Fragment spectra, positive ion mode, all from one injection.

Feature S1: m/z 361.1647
• 361.1639 (I=19) [precursor]
• 343.1540 (I=6) [C20H23O5+]
• 316.1623 (I=3)
• 315.1602 (I=26) [C19H23O4+]
• 301.1432 (I=7) [C18H21O4+]
• 290.1107 (I=18)
• 289.1076 (I=100) [C16H17O5+]
• 273.1124 (I=19) [C16H17O4+]
• 261.0768 (I=4)
• 260.1000 (I=5)
• 259.0965 (I=29) [C15H15O4+]
• 248.0654 (I=5)
• 247.0599 (I=38) [C13H11O5+]
• 245.0447 (I=3)
• 243.0677 (I=3)
• 234.0467 (I=12)
• 233.0441 (I=92) [C12H9O5+]
• 232.0349 (I=6)
• 231.0630 (I=6)
• 231.0289 (I=10) [C12H7O5+]
• 227.0694 (I=4)
• 217.0492 (I=13) [C12H9O4+]
• 205.0490 (I=9) [C11H9O4+]
• 204.0423 (I=6)
• 203.0346 (I=13) [C11H7O4+]
• 190.0265 (I=3)
• 177.0545 (I=4) [C10H9O3+]
Annotation?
Likely formula C20H24O6 ([M+H]+, ion C20H25O6+). Retention 298 s.

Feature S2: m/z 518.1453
• 518.1439 (I=10) [precursor]
• 275.0741 (I=17)
• 274.0713 (I=100) [C14H12NO5+]
• 273.0639 (I=25) [C14H11NO5+•]
• 259.1669 (I=4)
• 259.0966 (I=6) [C15H15O4+]
• 259.0461 (I=12)
What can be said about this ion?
The ion is C28H24NO9+. Class: Quinolines and derivatives. Retention 308 s.

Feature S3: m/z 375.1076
• 375.1080 (I=100) [precursor]
• 373.1131 (I=1)
• 360.0843 (I=10) [C18H16O8+•]
• 359.1520 (I=5)
• 346.0636 (I=11)
• 345.0603 (I=39) [C17H13O8+]
• 343.0784 (I=2)
• 342.0758 (I=5)
• 331.0441 (I=2)
• 330.0356 (I=7)
• 328.0521 (I=4)
• 327.0489 (I=15) [C17H11O7+]
• 314.0759 (I=1)
• 312.0261 (I=3)
• 302.0411 (I=2)
• 300.0561 (I=1)
• 299.0530 (I=3)
• 275.1550 (I=2)
• 275.0917 (I=11) [C15H15O5+]
• 258.0882 (I=1)
• 257.0809 (I=7) [C15H13O4+]
• 225.0565 (I=2)
• 214.0648 (I=1)
• 205.0490 (I=3) [C11H9O4+]
• 197.0087 (I=5) [C8H5O6+]
• 169.0101 (I=2)
• 151.0422 (I=1)
• 149.0573 (I=2)
Which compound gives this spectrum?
Likely formula C19H18O8 ([M+H]+, ion C19H19O8+). Class: Flavonoids. Retention 313 s.

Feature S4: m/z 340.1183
• 340.1194 (I=100) [precursor]
• 338.1008 (I=12)
• 326.1006 (I=2)
• 325.0967 (I=14)
• 324.1213 (I=3)
• 312.0881 (I=1)
• 311.0752 (I=6)
• 310.0706 (I=36) [C17H12NO5+]
• 308.0905 (I=6) [C18H14NO4+]
• 307.9640 (I=1)
• 307.0772 (I=1)
• 299.0844 (I=2)
• 298.1125 (I=1)
• 296.0637 (I=2)
• 292.0578 (I=2)
• 284.0912 (I=1)
• 284.0565 (I=7)
• 282.0734 (I=2)
• 281.0794 (I=2)
• 272.0536 (I=3)
• 270.0763 (I=2) [C15H12NO4+]
• 267.0645 (I=1)
• 265.0779 (I=1)
• 264.0651 (I=6) [C16H10NO3+]
• 236.0712 (I=2) [C15H10NO2+]
• 195.0818 (I=1)
• 153.0185 (I=3) [C7H5O4+]
• 127.1110 (I=1)
Identity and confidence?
Likely formula C19H17NO5 ([M+H]+, ion C19H18NO5+). Retention 358 s.
Structure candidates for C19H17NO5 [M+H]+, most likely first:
  COc1c(O)ccc2c(=O)c3c(O)cc4c(c3[nH]c12)C=CC(C)(C)O4: 0.20
  Citracridone III, Cn1c2c(O)c(O)ccc2c(=O)c2c(O)cc3c(c21)C=CC(C)(C)O3: 0.05
  other: 0.75

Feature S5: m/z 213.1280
• 213.1279 (I=100) [precursor]
• 211.1135 (I=3)
• 199.1068 (I=4)
• 198.1042 (I=34) [C14H14O+•]
• 185.0955 (I=13) [C13H13O+]
• 184.0888 (I=7) [C13H12O+•]
• 183.1124 (I=3)
• 183.0814 (I=18)
• 182.1067 (I=4)
• 181.1010 (I=5) [C14H13+]
• 172.0877 (I=11) [C12H12O+•]
• 171.0806 (I=29) [C12H11O+]
• 170.0717 (I=4) [C12H10O+•]
• 169.0663 (I=6)
• 167.0841 (I=6)
• 166.0759 (I=4)
• 165.0687 (I=7)
• 159.0784 (I=3)
• 158.0696 (I=3)
• 157.0663 (I=5)
• 155.0853 (I=7) [C12H11+]
• 153.0676 (I=3)
• 145.0657 (I=7) [C10H9O+]
• 142.0751 (I=4)
• 141.0698 (I=4) [C11H9+]
• 129.0689 (I=5) [C10H9+]
• 128.0612 (I=11) [C10H8+•]
• 121.0645 (I=5) [C8H9O+]
What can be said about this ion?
The ion is C15H17O+. Retention 359 s.

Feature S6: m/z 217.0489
• 217.0498 (I=100) [precursor]
• 215.0716 (I=1)
• 203.0300 (I=5)
• 202.0620 (I=2)
• 202.0260 (I=34) [C11H6O4+•]
• 201.0554 (I=4)
• 190.0594 (I=2)
• 189.0547 (I=9) [C11H9O3+]
• 188.0472 (I=2)
• 187.0380 (I=1)
• 175.0375 (I=1)
• 174.0306 (I=14) [C10H6O3+•]
• 173.0600 (I=2) [C11H9O2+]
• 173.0229 (I=2)
• 162.0633 (I=1)
• 161.0594 (I=12) [C10H9O2+]
• 159.0434 (I=1)
• 156.0192 (I=1)
• 146.0363 (I=2)
• 133.0647 (I=1)
• 131.0490 (I=2) [C9H7O+]
• 118.0403 (I=1)
• 115.0540 (I=1)
Which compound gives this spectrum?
Likely formula C12H8O4 ([M+H]+, ion C12H9O4+). Retention 365 s.
Structure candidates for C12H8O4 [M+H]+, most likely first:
  sphondin, COc1cc2ccc(=O)oc2c2ccoc12: 0.30
  4-methoxyfuro[3,2-g]chromen-5-one, COc1c2ccoc2cc2occc(=O)c12: 0.08
  Isobergaptene, COc1cc2occc2c2oc(=O)ccc12: 0.06
  3-methoxyfuro[2,3-h]chromen-2-one, COc1cc2ccc3occc3c2oc1=O: 0.05
  methoxsalen, COc1c2occc2cc2ccc(=O)oc12: 0.04
  other: 0.47

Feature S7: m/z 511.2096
• 508.2357 (I=8)
• 436.1727 (I=4)
• 281.0781 (I=16) [C15H14NaO4+]
• 272.0918 (I=4)
• 268.1042 (I=13)
• 267.0998 (I=100) [C15H16NaO3+]
• 266.1155 (I=6)
• 265.0818 (I=4)
• 251.0690 (I=11)
Annotation?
The ion is C30H32NaO6+. Retention 378 s.

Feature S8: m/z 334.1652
• 232.0974 (I=9) [C13H14NO3+]
• 187.0764 (I=4)
• 170.1265 (I=10)
• 169.1230 (I=100) [C10H17O2+]
• 166.0510 (I=16)
• 161.0959 (I=3)
• 145.0657 (I=3)
• 86.0686 (I=4)
• 85.0648 (I=72) [C5H9O+]
What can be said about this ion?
The ion is C18H24NO5+. Retention 386 s.

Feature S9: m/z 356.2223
• 356.2225 (I=92) [precursor]
• 354.1341 (I=6)
• 194.0816 (I=26) [C10H12NO3+]
• 178.0867 (I=5) [C10H12NO2+]
• 136.0475 (I=8)
• 135.0440 (I=100) [C8H7O2+]
• 121.0645 (I=5) [C8H9O+]
• 86.0235 (I=3)
Annotation?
The ion is C22H30NO3+. Retention 413 s.

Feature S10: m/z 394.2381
• 394.2383 (I=56) [precursor]
• 379.3033 (I=5)
• 326.1409 (I=4)
• 271.0803 (I=4)
• 270.0756 (I=19)
• 189.0908 (I=14) [C12H13O2+]
• 188.1432 (I=4) [C13H18N+]
• 122.0313 (I=7)
• 121.0286 (I=100) [C7H5O2+]
Which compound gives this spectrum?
The ion is C25H32NO3+. Retention 414 s.

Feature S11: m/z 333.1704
• 232.1056 (I=4)
• 231.1023 (I=25) [C14H15O3+]
• 190.0582 (I=12)
• 189.0549 (I=100) [C11H9O3+]
• 131.0490 (I=19) [C9H7O+]
Best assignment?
Likely formula C19H24O5 ([M+H]+, ion C19H25O5+). Retention 418 s.

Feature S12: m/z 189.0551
• 189.0558 (I=100) [precursor]
• 185.0502 (I=3)
• 175.0620 (I=3)
• 161.0601 (I=4) [C10H9O2+]
• 159.0511 (I=4)
• 148.0699 (I=2)
• 139.0485 (I=3)
• 133.0672 (I=5)
• 132.0524 (I=11)
• 131.0493 (I=82) [C9H7O+]
• 115.0564 (I=3)
• 103.0538 (I=3)
Annotation?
The ion is C11H9O3+. May be an in-source fragment. Retention 419 s.

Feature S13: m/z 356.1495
• 356.1483 (I=16) [precursor]
• 354.1357 (I=20)
• 339.1057 (I=6)
• 324.0883 (I=5)
• 284.0526 (I=5)
• 257.0825 (I=7)
• 256.1367 (I=4)
• 219.1218 (I=8)
• 218.1186 (I=36)
• 205.0854 (I=12) [C12H13O3+]
• 174.1258 (I=4)
• 163.0388 (I=3)
• 161.0974 (I=9)
• 152.0705 (I=22) [C8H10NO2+]
• 146.0730 (I=4)
• 135.0634 (I=11)
• 134.0602 (I=100) [C8H8NO+]
• 119.0493 (I=5) [C8H7O+]
• 116.0489 (I=3)
• 91.0543 (I=6) [C7H7+]
Annotation?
Likely formula C20H21NO5 ([M+H]+, ion C20H22NO5+). Retention 423 s.

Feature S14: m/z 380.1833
• 380.1833 (I=75) [precursor]
• 313.1460 (I=3)
• 278.1169 (I=17) [C18H16NO2+]
• 257.1363 (I=14)
• 256.1333 (I=78) [C16H18NO2+]
• 241.1104 (I=4)
• 232.0972 (I=10) [C13H14NO3+]
• 227.0920 (I=3)
• 226.0869 (I=23) [C14H12NO2+]
• 224.1070 (I=11) [C15H14NO+]
• 218.1182 (I=51) [C13H16NO2+]
• 200.0701 (I=4)
• 188.0734 (I=3)
• 187.0750 (I=18) [C12H11O2+]
• 176.0717 (I=5)
• 174.1283 (I=3)
• 166.0507 (I=5) [C8H8NO3+]
• 161.0963 (I=8) [C11H13O+]
• 152.0704 (I=22) [C8H10NO2+]
• 145.0644 (I=7) [C10H9O+]
• 135.0631 (I=5)
• 134.0599 (I=100) [C8H8NO+]
• 116.0498 (I=3)
What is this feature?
Likely formula C21H27NO4 ([M+Na]+, ion C21H27NNaO4+). Retention 425 s.
Structure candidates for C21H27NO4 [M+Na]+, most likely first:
  C=C(C)C(Cc1c(OC)c2ccccc2n(C)c1=O)OC(=O)CC(C)C (in silico): 0.09
  CCCCC(=O)OC1C=CC23CCN(C)c4ccc(OC)c(c42)OC3C1: 0.08
  other: 0.83

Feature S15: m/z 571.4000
• 571.3989 (I=100) [precursor]
• 554.3925 (I=10)
• 553.3918 (I=30)
• 483.3485 (I=22) [C31H47O4+]
• 469.3342 (I=16)
• 452.3239 (I=11)
• 451.3202 (I=43) [C30H43O3+]
• 433.3104 (I=21)
• 382.2815 (I=12)
• 381.2781 (I=35) [C26H37O2+]
• 364.2743 (I=10)
• 363.2681 (I=33) [C26H35O+]
• 299.1651 (I=13) [C19H23O3+]
• 201.1633 (I=12) [C15H21+]
• 199.1474 (I=10) [C15H19+]
• 187.1487 (I=13) [C14H19+]
• 187.0396 (I=11) [C11H7O3+]
• 173.1310 (I=13)
• 161.1319 (I=9) [C12H17+]
• 159.1159 (I=15) [C12H15+]
• 157.0998 (I=9)
• 147.1163 (I=15) [C11H15+]
• 145.1019 (I=11) [C11H13+]
• 135.1173 (I=13) [C10H15+]
• 133.1009 (I=9) [C10H13+]
• 121.1008 (I=15) [C9H13+]
• 119.0857 (I=13) [C9H11+]
• 95.0859 (I=9) [C7H11+]
Best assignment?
The ion is C35H55O6+. Retention 432 s.

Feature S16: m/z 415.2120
• 415.2113 (I=67) [precursor]
• 398.2064 (I=24)
• 397.2012 (I=100) [C24H29O5+]
• 379.1912 (I=6) [C24H27O4+]
• 369.2045 (I=5)
• 356.1928 (I=7)
• 355.1917 (I=34) [C22H27O4+]
• 341.2095 (I=3)
• 341.1385 (I=8) [C20H21O5+]
• 339.1539 (I=4)
• 327.1599 (I=15) [C20H23O4+]
• 314.1462 (I=3)
• 313.1439 (I=15) [C19H21O4+]
• 300.1359 (I=4)
• 299.1612 (I=6)
• 299.1282 (I=16) [C18H19O4+]
• 285.1115 (I=3)
• 283.1007 (I=3)
• 271.0964 (I=7) [C16H15O4+]
• 257.0795 (I=10)
• 243.1034 (I=3)
• 243.0661 (I=9) [C14H11O4+]
• 229.0497 (I=4) [C13H9O4+]
• 215.0334 (I=3)
Best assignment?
Likely formula C24H30O6 ([M+H]+, ion C24H31O6+). Retention 444 s.

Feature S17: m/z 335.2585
• 335.2594 (I=100) [precursor]
• 333.2369 (I=5)
• 333.1647 (I=3)
• 318.0687 (I=2)
• 316.2285 (I=2)
• 315.1908 (I=2)
• 297.2239 (I=3)
• 265.0942 (I=2)
• 243.2118 (I=3)
• 233.1559 (I=4)
• 231.1021 (I=2)
• 171.1197 (I=3)
• 169.1216 (I=3) [C10H17O2+]
• 165.0632 (I=2)
• 147.1186 (I=4)
• 145.1049 (I=3)
• 141.0697 (I=2) [C11H9+]
• 137.1335 (I=4) [C10H17+]
• 135.1178 (I=7) [C10H15+]
• 133.0997 (I=6)
• 131.0835 (I=3)
• 123.1175 (I=3) [C9H15+]
• 121.1002 (I=5) [C9H13+]
• 109.1011 (I=15) [C8H13+]
• 107.0860 (I=6) [C8H11+]
• 95.0856 (I=12) [C7H11+]
• 93.0702 (I=14) [C7H9+]
• 81.0696 (I=19) [C6H9+]
Which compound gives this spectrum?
The ion is C21H35O3+. Retention 447 s.
Structure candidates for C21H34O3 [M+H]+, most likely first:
  11-Keto-pregnanediol, CC(O)C1CCC2C3CCC4CC(O)CCC4(C)C3C(=O)CC12C: 0.07
  CC1CC(C=O)=CCC2C3(C)CCC(O)C(C)(C)C3CCC12CO: 0.03
  other: 0.90

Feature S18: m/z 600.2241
• 600.2244 (I=70) [precursor]
• 579.3592 (I=3)
• 470.0917 (I=6)
• 455.0629 (I=5)
• 314.1508 (I=5)
• 313.1441 (I=24) [C19H21O4+]
• 289.0916 (I=20)
• 288.0872 (I=100) [C15H14NO5+]
• 273.0638 (I=23) [C14H11NO5+•]
• 259.0878 (I=5)
• 258.0830 (I=12)
• 257.0811 (I=55) [C15H13O4+]
• 250.1570 (I=3)
• 215.0691 (I=6)
• 215.0346 (I=8) [C12H7O4+]
Annotation?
Likely formula C34H33NO9 ([M+H]+, ion C34H34NO9+). Class: Quinolines and derivatives. Retention 454 s.
Structure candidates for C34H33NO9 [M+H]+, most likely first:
  C=CC(C)(C)c1c2c(c(O)c3ccc(=O)oc13)C(c1c(OC)cc(O)c3c(=O)c4ccc(O)c(OC)c4[nH]c13)CC(C)(C)O2 (in silico): 0.14
  other: 0.86

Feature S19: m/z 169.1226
• 169.1228 (I=51) [precursor]
• 159.0281 (I=18)
• 150.0978 (I=11)
• 123.1224 (I=11)
• 85.0647 (I=100) [C5H9O+]
• 78.8697 (I=11)
Identity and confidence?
The ion is C10H17O2+. Retention 458 s.

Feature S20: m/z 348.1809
• 246.1130 (I=4)
• 180.0660 (I=18) [C9H10NO3+]
• 170.1257 (I=11)
• 169.1227 (I=100) [C10H17O2+]
• 86.0682 (I=3)
• 86.0239 (I=12) [C3H4NO2+]
• 85.0648 (I=60) [C5H9O+]
Annotation?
Best ion formula, uncertain: C19H26NO5+. Retention 458 s.

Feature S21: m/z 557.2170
• 557.2192 (I=36)
• 555.4006 (I=5)
• 555.2120 (I=5)
• 506.7515 (I=5)
• 502.1581 (I=17)
• 501.1571 (I=36)
• 489.1547 (I=16) [C28H25O8+]
• 484.1489 (I=7)
• 483.1447 (I=21) [C29H23O7+]
• 458.1671 (I=6)
• 457.1655 (I=17) [C28H25O6+]
• 427.0822 (I=11) [C25H15O7+]
• 314.1475 (I=23)
• 313.1443 (I=100) [C19H21O4+]
• 311.1287 (I=17) [C19H19O4+]
• 301.1490 (I=6)
• 287.1249 (I=9)
• 285.1119 (I=5) [C17H17O4+]
• 271.0966 (I=10) [C16H15O4+]
• 259.0978 (I=5)
• 257.0813 (I=22) [C15H13O4+]
• 246.0842 (I=5)
• 245.0807 (I=52) [C14H13O4+]
• 229.0526 (I=5)
• 227.0674 (I=5)
• 215.0725 (I=7)
• 203.0707 (I=6) [C12H11O3+]
• 189.0558 (I=6)
Identity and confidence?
Likely formula C33H32O8 ([M+H]+, ion C33H33O8+). Retention 466 s.

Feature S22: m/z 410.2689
• 410.2672 (I=51) [precursor]
• 249.1310 (I=7)
• 248.1285 (I=42) [C14H18NO3+]
• 232.1354 (I=6)
• 181.0691 (I=13)
• 180.0658 (I=100) [C9H10NO3+]
• 166.0501 (I=5) [C8H8NO3+]
• 165.0744 (I=10)
• 164.0711 (I=56) [C9H10NO2+]
• 162.1354 (I=7)
• 162.0546 (I=13) [C9H8NO2+]
• 161.1328 (I=73) [C12H17+]
• 121.1020 (I=4)
• 121.0285 (I=29) [C7H5O2+]
• 119.0846 (I=3)
• 107.0488 (I=17) [C7H7O+]
• 105.0693 (I=4) [C8H9+]
• 86.0234 (I=15) [C3H4NO2+]
Annotation?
Formula only (level 4): C26H35NO3, [M+H]+. Retention 487 s.

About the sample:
Organism or sample type: Citrus sinensis
Mass spectrometer: maXis 4G
Preparation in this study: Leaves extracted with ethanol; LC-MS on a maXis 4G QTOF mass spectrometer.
Material: leaf
Extract: ethanol
Method: maXis 4G LC-MS
Project: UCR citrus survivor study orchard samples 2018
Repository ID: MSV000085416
